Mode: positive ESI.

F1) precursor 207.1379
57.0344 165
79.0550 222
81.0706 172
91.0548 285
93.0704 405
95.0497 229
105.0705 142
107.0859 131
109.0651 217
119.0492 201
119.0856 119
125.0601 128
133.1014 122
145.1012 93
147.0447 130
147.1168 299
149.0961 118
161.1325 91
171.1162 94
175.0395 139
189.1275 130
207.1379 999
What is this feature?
The ion is C13H19O2+. Confidence 1.00. CE 27.5.
Assigned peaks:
207.1379: C13H19O2+ precursor
189.1275: C13H17O+ (H2O lost)
171.1162: C13H15+ (2 H2O lost)
161.1325: C12H17+ (CH2O2 lost)
149.0961: C10H13O+ (C3H6O lost)
147.1168: C11H15+ (C2H4O2 lost)
145.1012: C11H13+ (C2H6O2 lost)
133.1014: C10H13+ (C3H6O2 lost)
125.0601: C7H9O2+ (C6H10 lost)
119.0856: C9H11+ (C4H8O2 lost)
119.0492: C8H7O+ (C5H12O lost)
109.0651: C7H9O+ (C6H10O lost)
107.0859: C8H11+ (C5H8O2 lost)
105.0705: C8H9+ (C5H10O2 lost)
95.0497: C6H7O+ (C7H12O lost)
93.0704: C7H9+ (C6H10O2 lost)
91.0548: C7H7+ (C6H12O2 lost)
81.0706: C6H9+ (C7H10O2 lost)
79.0550: C6H7+ (C7H12O2 lost)
57.0344: C3H5O+ (C10H14O lost)

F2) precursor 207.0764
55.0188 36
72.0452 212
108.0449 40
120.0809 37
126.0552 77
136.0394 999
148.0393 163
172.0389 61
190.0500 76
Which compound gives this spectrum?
The ion is C10H11N2O3+. Confidence 0.97. CE 27.5.
Structure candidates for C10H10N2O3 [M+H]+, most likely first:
0.13 C=CC(=O)NC(=O)c1cc(N)ccc1O (in silico)
0.87 not listed
Assigned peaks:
190.0500: C10H8NO3+ (NH3 lost)
172.0389: C10H6NO2+ (H2O + NH3 lost)
148.0393: C8H6NO2+ (C2H5NO lost)
136.0394: C7H6NO2+ (C3H5NO lost)
126.0552: C6H8NO2+ (C4H3NO lost)
108.0449: C6H6NO+ (C4H5NO2 lost)
72.0452: C3H6NO+ (C7H5NO2 lost)

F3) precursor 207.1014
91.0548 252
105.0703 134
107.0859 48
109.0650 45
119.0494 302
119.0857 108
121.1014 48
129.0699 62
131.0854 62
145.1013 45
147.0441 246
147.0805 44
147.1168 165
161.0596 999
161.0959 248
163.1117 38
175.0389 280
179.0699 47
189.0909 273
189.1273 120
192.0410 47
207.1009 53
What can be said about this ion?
The ion is C12H15O3+. Confidence 1.00. CE 27.5.
Assigned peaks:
207.1009: C12H15O3+ precursor
189.0909: C12H13O2+ (H2O lost)
179.0699: C10H11O3+ (C2H4 lost)
161.0959: C11H13O+ (CH2O2 lost)
161.0596: C10H9O2+ (C2H6O lost)
147.0805: C10H11O+ (C2H4O2 lost)
147.0441: C9H7O2+ (C3H8O lost)
145.1013: C11H13+ (CH2O3 lost)
131.0854: C10H11+ (C2H4O3 lost)
129.0699: C10H9+ (C2H6O3 lost)
121.1014: C9H13+ (C3H2O3 lost)
119.0857: C9H11+ (C3H4O3 lost)
119.0494: C8H7O+ (C4H8O2 lost)
109.0650: C7H9O+ (C5H6O2 lost)
107.0859: C8H11+ (C4H4O3 lost)
105.0703: C8H9+ (C4H6O3 lost)
91.0548: C7H7+ (C5H8O3 lost)

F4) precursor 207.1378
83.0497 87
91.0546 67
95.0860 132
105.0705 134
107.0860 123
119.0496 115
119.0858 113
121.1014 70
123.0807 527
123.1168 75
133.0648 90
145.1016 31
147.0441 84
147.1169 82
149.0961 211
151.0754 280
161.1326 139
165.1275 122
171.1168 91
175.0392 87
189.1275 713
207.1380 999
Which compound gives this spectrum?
The ion is C13H19O2+. Confidence 1.00. CE 27.5.
Structure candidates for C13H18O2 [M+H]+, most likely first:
0.07 4-Oxo-b-ionone, CC(=O)C=CC1=C(C)C(=O)CCC1(C)C
0.05 3,5,5-trimethyl-4-[(E)-3-oxobut-1-enyl]cyclohex-2-en-1-one, CC(=O)C=CC1C(C)=CC(=O)CC1(C)C
0.05 CC1=CCC2(O1)C(C)=CC(=O)CC2(C)C
0.83 not listed
Assigned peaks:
207.1380: C13H19O2+ precursor
189.1275: C13H17O+ (H2O lost)
171.1168: C13H15+ (2 H2O lost)
165.1275: C11H17O+ (C2H2O lost)
161.1326: C12H17+ (CH2O2 lost)
151.0754: C9H11O2+ (C4H8 lost)
149.0961: C10H13O+ (C3H6O lost)
147.1169: C11H15+ (C2H4O2 lost)
145.1016: C11H13+ (C2H6O2 lost)
133.0648: C9H9O+ (C4H10O lost)
123.1168: C9H15+ (C4H4O2 lost)
123.0807: C8H11O+ (C5H8O lost)
121.1014: C9H13+ (C4H6O2 lost)
119.0858: C9H11+ (C4H8O2 lost)
119.0496: C8H7O+ (C5H12O lost)
107.0860: C8H11+ (C5H8O2 lost)
105.0705: C8H9+ (C5H10O2 lost)
95.0860: C7H11+ (C6H8O2 lost)
91.0546: C7H7+ (C6H12O2 lost)
83.0497: C5H7O+ (C8H12O lost)

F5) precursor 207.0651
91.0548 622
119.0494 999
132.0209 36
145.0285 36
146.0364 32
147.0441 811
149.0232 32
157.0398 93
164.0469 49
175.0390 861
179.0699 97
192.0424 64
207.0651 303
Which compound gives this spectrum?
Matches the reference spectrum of Sinapic acid. Formula C11H12O5, ion [M+H-H2O]+, structure COc1cc(C=CC(=O)O)cc(OC)c1O. (Phenylpropanoids and polyketides > Cinnamic acids and derivatives). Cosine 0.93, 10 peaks. CE 27.5.
Assigned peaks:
207.0651: C11H11O4+ precursor
179.0699: C10H11O3+ (CO lost)
175.0390: C10H7O3+ (CH4O lost)
149.0232: C8H5O3+ (C3H6O lost)
147.0441: C9H7O2+ coumaroyl acylium
145.0285: C9H5O2+ (C2H6O2 lost)
119.0494: C8H7O+ (C3H4O3 lost)
91.0548: C7H7+ benzyl/tropylium

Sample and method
Organism listed for the study: Coptis chinensis
Acquired on: Q Exactive
Study: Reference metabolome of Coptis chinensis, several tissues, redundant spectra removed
